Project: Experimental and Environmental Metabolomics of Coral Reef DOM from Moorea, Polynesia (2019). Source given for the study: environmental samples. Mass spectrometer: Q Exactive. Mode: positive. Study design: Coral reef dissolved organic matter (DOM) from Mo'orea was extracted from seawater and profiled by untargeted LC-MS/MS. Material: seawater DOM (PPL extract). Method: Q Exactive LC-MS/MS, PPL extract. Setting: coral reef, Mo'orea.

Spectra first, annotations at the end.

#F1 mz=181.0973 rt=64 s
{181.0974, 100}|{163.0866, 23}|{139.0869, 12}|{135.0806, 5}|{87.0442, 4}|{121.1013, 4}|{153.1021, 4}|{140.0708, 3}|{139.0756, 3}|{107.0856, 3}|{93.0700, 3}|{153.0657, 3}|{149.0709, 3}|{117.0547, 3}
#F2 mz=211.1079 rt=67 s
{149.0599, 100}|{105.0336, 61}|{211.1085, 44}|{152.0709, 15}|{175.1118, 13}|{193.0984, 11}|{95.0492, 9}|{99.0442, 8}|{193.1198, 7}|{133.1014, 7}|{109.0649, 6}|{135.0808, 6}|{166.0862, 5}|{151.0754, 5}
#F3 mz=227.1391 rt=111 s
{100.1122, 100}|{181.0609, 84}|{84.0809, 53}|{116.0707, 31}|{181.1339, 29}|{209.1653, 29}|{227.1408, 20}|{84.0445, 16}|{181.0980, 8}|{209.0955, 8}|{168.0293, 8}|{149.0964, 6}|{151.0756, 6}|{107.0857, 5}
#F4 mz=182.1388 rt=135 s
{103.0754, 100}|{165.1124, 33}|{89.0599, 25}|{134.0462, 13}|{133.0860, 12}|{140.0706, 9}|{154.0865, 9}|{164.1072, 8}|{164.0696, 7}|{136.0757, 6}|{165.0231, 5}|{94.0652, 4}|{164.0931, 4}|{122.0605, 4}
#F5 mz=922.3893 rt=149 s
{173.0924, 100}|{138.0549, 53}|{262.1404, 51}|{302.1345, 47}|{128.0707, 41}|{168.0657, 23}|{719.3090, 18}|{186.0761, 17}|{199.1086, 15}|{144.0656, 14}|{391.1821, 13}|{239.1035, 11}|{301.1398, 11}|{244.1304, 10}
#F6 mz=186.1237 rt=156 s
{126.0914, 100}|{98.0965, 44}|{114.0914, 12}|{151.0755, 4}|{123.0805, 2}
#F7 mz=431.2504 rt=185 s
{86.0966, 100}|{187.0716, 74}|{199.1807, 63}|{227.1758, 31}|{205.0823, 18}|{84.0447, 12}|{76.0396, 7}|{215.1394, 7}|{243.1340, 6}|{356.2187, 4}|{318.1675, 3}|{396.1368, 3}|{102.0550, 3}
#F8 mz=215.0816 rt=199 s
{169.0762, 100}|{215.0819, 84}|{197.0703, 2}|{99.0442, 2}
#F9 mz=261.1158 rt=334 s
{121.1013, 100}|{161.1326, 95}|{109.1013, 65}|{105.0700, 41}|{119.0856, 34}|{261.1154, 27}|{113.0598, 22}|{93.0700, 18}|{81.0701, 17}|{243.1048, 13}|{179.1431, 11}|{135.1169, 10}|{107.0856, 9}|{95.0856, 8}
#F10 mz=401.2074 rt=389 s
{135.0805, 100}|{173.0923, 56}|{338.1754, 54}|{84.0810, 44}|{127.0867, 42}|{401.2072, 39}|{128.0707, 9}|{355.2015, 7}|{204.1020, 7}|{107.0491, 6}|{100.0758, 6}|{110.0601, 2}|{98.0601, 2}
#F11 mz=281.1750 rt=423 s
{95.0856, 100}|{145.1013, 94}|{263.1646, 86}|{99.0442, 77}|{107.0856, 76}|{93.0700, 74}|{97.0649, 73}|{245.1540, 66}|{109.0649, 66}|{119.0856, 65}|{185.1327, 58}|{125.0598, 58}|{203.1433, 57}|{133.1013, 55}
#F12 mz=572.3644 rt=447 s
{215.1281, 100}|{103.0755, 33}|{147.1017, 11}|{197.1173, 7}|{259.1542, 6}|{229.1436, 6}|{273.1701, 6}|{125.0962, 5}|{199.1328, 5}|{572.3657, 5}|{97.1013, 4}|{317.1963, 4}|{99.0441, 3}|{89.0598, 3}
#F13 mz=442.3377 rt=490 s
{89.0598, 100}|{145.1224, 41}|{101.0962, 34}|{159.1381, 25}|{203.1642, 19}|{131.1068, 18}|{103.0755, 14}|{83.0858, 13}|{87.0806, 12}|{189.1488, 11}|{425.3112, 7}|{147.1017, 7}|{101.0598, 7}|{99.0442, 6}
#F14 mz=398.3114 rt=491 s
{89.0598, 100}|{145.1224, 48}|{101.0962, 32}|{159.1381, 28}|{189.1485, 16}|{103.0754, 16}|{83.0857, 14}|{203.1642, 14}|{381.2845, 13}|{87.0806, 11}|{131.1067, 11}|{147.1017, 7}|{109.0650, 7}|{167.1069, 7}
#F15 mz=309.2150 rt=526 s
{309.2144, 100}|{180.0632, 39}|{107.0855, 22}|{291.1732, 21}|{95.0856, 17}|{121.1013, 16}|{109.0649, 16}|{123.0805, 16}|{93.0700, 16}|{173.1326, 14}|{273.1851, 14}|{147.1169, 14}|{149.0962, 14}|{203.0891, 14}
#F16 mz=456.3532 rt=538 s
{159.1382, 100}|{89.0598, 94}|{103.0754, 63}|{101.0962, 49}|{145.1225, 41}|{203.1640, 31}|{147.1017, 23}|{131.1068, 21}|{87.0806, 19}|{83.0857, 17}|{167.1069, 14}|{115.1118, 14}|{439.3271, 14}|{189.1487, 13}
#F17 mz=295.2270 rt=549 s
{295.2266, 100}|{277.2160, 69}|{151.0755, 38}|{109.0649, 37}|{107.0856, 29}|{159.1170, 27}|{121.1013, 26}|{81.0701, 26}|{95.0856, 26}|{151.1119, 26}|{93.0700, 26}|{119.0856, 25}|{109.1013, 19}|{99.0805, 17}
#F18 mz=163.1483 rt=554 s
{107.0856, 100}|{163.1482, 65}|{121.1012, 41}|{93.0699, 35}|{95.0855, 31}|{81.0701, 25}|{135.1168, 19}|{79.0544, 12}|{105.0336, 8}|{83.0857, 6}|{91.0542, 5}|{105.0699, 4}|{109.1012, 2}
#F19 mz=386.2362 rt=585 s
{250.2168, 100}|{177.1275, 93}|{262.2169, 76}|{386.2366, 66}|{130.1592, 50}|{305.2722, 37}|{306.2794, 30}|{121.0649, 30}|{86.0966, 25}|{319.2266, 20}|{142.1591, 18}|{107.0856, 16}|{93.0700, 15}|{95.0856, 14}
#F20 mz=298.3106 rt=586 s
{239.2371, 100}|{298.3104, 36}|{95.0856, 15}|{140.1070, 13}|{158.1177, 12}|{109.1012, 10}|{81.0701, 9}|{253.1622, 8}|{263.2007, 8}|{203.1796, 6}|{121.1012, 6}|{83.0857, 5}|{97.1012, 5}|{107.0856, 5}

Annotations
F1 (181.0973): The ion is C9H13N2O2+.
Fragment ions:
- 181.0974 precursor
- 163.0866 C9H11N2O+
- 153.1021 C8H13N2O+
- 153.0657 C7H9N2O2+
- 149.0709 C8H9N2O+
- 140.0708 C7H10NO2+
- 139.0869 C7H11N2O+
- 139.0756 C8H11O2+
- 107.0856 C8H11+
- 93.0700 C7H9+
- 87.0442 C4H7O2+
F2 (211.1079): The ion is C10H15N2O3+.
Fragment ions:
- 211.1085 precursor
- 166.0862 C9H12NO2+
- 152.0709 C8H10NO2+
- 151.0754 C9H11O2+
- 149.0599 C9H9O2+
- 135.0808 C9H11O+
- 109.0649 C7H9O+
- 105.0336 C7H5O+
- 99.0442 C5H7O2+
- 95.0492 C6H7O+
F3 (227.1391): Likely formula C11H18N2O3 ([M+H]+, ion C11H19N2O3+).
Ranked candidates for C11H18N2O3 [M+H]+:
- 0.19 1-(piperidine-2-carbonyl)pyrrolidine-2-carboxylic acid, O=C(O)C1CCCN1C(=O)C1CCCCN1
- 0.04 NC1(C(=O)N2CCCC2C(=O)O)CCCC1
- 0.77 something else
Fragment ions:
- 227.1408 precursor
- 181.1339 C10H17N2O+
- 181.0980 C9H13N2O2+
- 151.0756 C9H11O2+
- 149.0964 C10H13O+
- 116.0707 C5H10NO2+
- 107.0857 C8H11+
- 100.1122 C6H14N+
- 84.0809 C5H10N+
- 84.0445 C4H6NO+
F4 (182.1388): The ion is C7H20NO4+. This ion alone may not settle the call.
Fragment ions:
- 165.1124 C7H17O4+
- 103.0754 C5H11O2+
- 89.0599 C4H9O2+
F5 (922.3893): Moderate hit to (NAG)(anNAM)-AemA, CC(=O)NC1C(OC2C3COC(O3)C(NC(C)=O)C2OC(C)C(=O)NC(C)C(=O)NC(CCC(=O)NC(CCCC(N)C(=O)O)C(=O)NC(C)C(=O)O)C(=O)O)OC(CO)C(O)C1O; C37H59N7O20 as [M+H]+. The formula is firmer than the structure.
Fragment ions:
- 302.1345 C12H20N3O6+
- 301.1398 C13H21N2O6+
- 199.1086 C9H15N2O3+
- 186.0761 C8H12NO4+
- 173.0924 C7H13N2O3+
- 168.0657 C8H10NO3+
- 144.0656 C6H10NO3+
- 138.0549 C7H8NO2+
- 128.0707 C6H10NO2+
F6 (186.1237): Likely formula C8H15N3O2 ([M+H]+, ion C8H16N3O2+).
Fragment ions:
- 126.0914 C7H12NO+
- 114.0914 C6H12NO+
- 98.0965 C6H12N+
F7 (431.2504): Likely formula C19H34N4O7 ([M+H]+, ion C19H35N4O7+). Class: Polypeptides.
Fragment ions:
- 356.2187 C17H30N3O5+
- 243.1340 C11H19N2O4+
- 227.1758 C12H23N2O2+
- 215.1394 C10H19N2O3+
- 205.0823 C7H13N2O5+
- 199.1807 C11H23N2O+
- 187.0716 C7H11N2O4+
- 86.0966 C5H12N+
- 84.0447 C4H6NO+
- 76.0396 C2H6NO2+
F8 (215.0816): Likely formula C12H10N2O2 ([M+H]+, ion C12H11N2O2+).
Ranked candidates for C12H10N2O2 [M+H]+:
- 0.18 4,9-dihydro-3H-pyrido[3,4-b]indole-3-carboxylic acid, O=C(O)C1Cc2c([nH]c3ccccc23)C=N1
- 0.03 O=C(O)C1=C2N=c3ccccc3=C2CCN1 (in silico)
- 0.79 something else
Fragment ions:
- 215.0819 precursor
- 169.0762 C11H9N2+
F9 (261.1158): The ion is C12H21O4S+.
Fragment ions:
- 261.1154 precursor
- 243.1048 C12H19O3S+
- 179.1431 C12H19O+
- 161.1326 C12H17+
- 135.1169 C10H15+
- 119.0856 C9H11+
- 113.0598 C6H9O2+
- 109.1013 C8H13+
- 107.0856 C8H11+
- 105.0700 C8H9+
- 95.0856 C7H11+
- 93.0700 C7H9+
- 81.0701 C6H9+
F10 (401.2074): Likely formula C22H28N2O5 ([M+H]+, ion C22H29N2O5+).
Ranked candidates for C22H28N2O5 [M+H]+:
- 0.21 CC(C)(c1ccc(O)cc1)c1ccc(OC(=O)NCCCCC(N)C(=O)O)cc1 (in silico)
- 0.79 something else
Fragment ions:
- 401.2072 precursor
- 355.2015 C21H27N2O3+
- 338.1754 C21H24NO3+
- 204.1020 C12H14NO2+
- 173.0923 C7H13N2O3+
- 135.0805 C9H11O+
- 128.0707 C6H10NO2+
- 127.0867 C6H11N2O+
- 107.0491 C7H7O+
- 100.0758 C5H10NO+
- 84.0810 C5H10N+
F11 (281.1750): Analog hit: Dihydroartemisinin | CC1CCC2C(C)C(O)OC3OC4(C)CCC1C32OO4 | [M+H-H2O]+ | delta +14.0157 | +CH2. That gives C16H25O4+. The link is tentative.
Fragment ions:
- 263.1646 C16H23O3+
- 245.1540 C16H21O2+
- 203.1433 C14H19O+
- 185.1327 C14H17+
- 145.1013 C11H13+
- 119.0856 C9H11+
- 109.0649 C7H9O+
- 107.0856 C8H11+
- 97.0649 C6H9O+
- 95.0856 C7H11+
- 93.0700 C7H9+
F12 (572.3644): Likely formula C26H50O12 ([M+NH4]+, ion C26H54NO12+).
Fragment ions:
- 572.3657 precursor
- 273.1701 C14H25O5+
- 259.1542 C13H23O5+
- 229.1436 C12H21O4+
- 215.1281 C11H19O4+
- 199.1328 C11H19O3+
- 197.1173 C11H17O3+
- 147.1017 C7H15O3+
- 125.0962 C8H13O+
- 103.0755 C5H11O2+
- 97.1013 C7H13+
F13 (442.3377): Likely formula C21H44O8 ([M+NH4]+, ion C21H48NO8+).
Ranked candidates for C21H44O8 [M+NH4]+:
- 0.14 CCCCOCCOCCOCCOCCOCCOCCOCCOC(C)C
- 0.08 CCCCOCCOCCOCCOCCOCCOCCOCCOCCC (in silico)
- 0.78 something else
Fragment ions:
- 425.3112 C21H45O8+
- 203.1642 C11H23O3+
- 189.1488 C10H21O3+
- 159.1381 C9H19O2+
- 147.1017 C7H15O3+
- 145.1224 C8H17O2+
- 131.1068 C7H15O2+
- 103.0755 C5H11O2+
- 101.0962 C6H13O+
- 101.0598 C5H9O2+
- 99.0442 C5H7O2+
- 89.0598 C4H9O2+
- 87.0806 C5H11O+
- 83.0858 C6H11+
F14 (398.3114): Likely formula C19H40O7 ([M+NH4]+, ion C19H44NO7+).
Fragment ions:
- 381.2845 C19H41O7+
- 203.1642 C11H23O3+
- 189.1485 C10H21O3+
- 167.1069 C10H15O2+
- 159.1381 C9H19O2+
- 147.1017 C7H15O3+
- 145.1224 C8H17O2+
- 131.1067 C7H15O2+
- 109.0650 C7H9O+
- 103.0754 C5H11O2+
- 101.0962 C6H13O+
- 89.0598 C4H9O2+
- 87.0806 C5H11O+
- 83.0857 C6H11+
F15 (309.2150): Likely formula C15H30N2O3 ([M+Na]+, ion C15H30N2NaO3+). This ion alone may not settle the call.
Fragment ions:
- 309.2144 precursor
- 180.0632 C7H11NNaO3+
- 173.1326 C13H17+
- 149.0962 C10H13O+
- 147.1169 C11H15+
- 109.0649 C7H9O+
- 107.0855 C8H11+
- 95.0856 C7H11+
- 93.0700 C7H9+
F16 (456.3532): Likely formula C22H46O8 ([M+NH4]+, ion C22H50NO8+). Class: Organooxygen compounds.
Fragment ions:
- 439.3271 C22H47O8+
- 203.1640 C11H23O3+
- 189.1487 C10H21O3+
- 167.1069 C10H15O2+
- 159.1382 C9H19O2+
- 147.1017 C7H15O3+
- 145.1225 C8H17O2+
- 131.1068 C7H15O2+
- 115.1118 C7H15O+
- 103.0754 C5H11O2+
- 101.0962 C6H13O+
- 89.0598 C4H9O2+
- 87.0806 C5H11O+
- 83.0857 C6H11+
F17 (295.2270): Level 3: related to the [M+H]+ ion of 8-[3-oxo-2-[(E)-pent-2-enyl]cyclopenten-1-yl]octanoic acid, CCC=CCC1=C(CCCCCCCC(=O)O)CCC1=O, with +H2 (+2.0157 Da). So [M+H]+ of C18H30O3. The scaffold is a hypothesis.
Fragment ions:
- 295.2266 precursor
- 277.2160 C18H29O2+
- 159.1170 C12H15+
- 151.1119 C10H15O+
- 119.0856 C9H11+
- 109.1013 C8H13+
- 109.0649 C7H9O+
- 107.0856 C8H11+
- 99.0805 C6H11O+
- 95.0856 C7H11+
- 93.0700 C7H9+
- 81.0701 C6H9+
F18 (163.1483): The ion is C12H19+. May be an in-source fragment.
Fragment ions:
- 163.1482 precursor
- 135.1168 C10H15+
- 107.0856 C8H11+
- 95.0855 C7H11+
- 93.0699 C7H9+
- 91.0542 C7H7+
- 83.0857 C6H11+
- 81.0701 C6H9+
- 79.0544 C6H7+
F19 (386.2362): Ion C20H36NO4S+; neutral C20H35NO4S, RDBE 4; structure open.
Fragment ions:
- 386.2366 precursor
- 319.2266 C20H31O3+
- 306.2794 C20H36NO+
- 305.2722 C20H35NO+•
- 262.2169 C17H28NO+
- 250.2168 C16H28NO+
- 177.1275 C12H17O+
- 142.1591 C9H20N+
- 130.1592 C8H20N+
- 121.0649 C8H9O+
- 107.0856 C8H11+
- 95.0856 C7H11+
- 93.0700 C7H9+
- 86.0966 C5H12N+
F20 (298.3106): The ion is C19H40NO+.
Ranked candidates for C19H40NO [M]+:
- 0.50 trimethyl(5-oxohexadecyl)azanium, CCCCCCCCCCCC(=O)CCCC[N+](C)(C)C
- 0.50 something else
Fragment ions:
- 298.3104 precursor
- 239.2371 C16H31O+
- 109.1012 C8H13+
- 107.0856 C8H11+
- 97.1012 C7H13+
- 95.0856 C7H11+
- 83.0857 C6H11+
- 81.0701 C6H9+
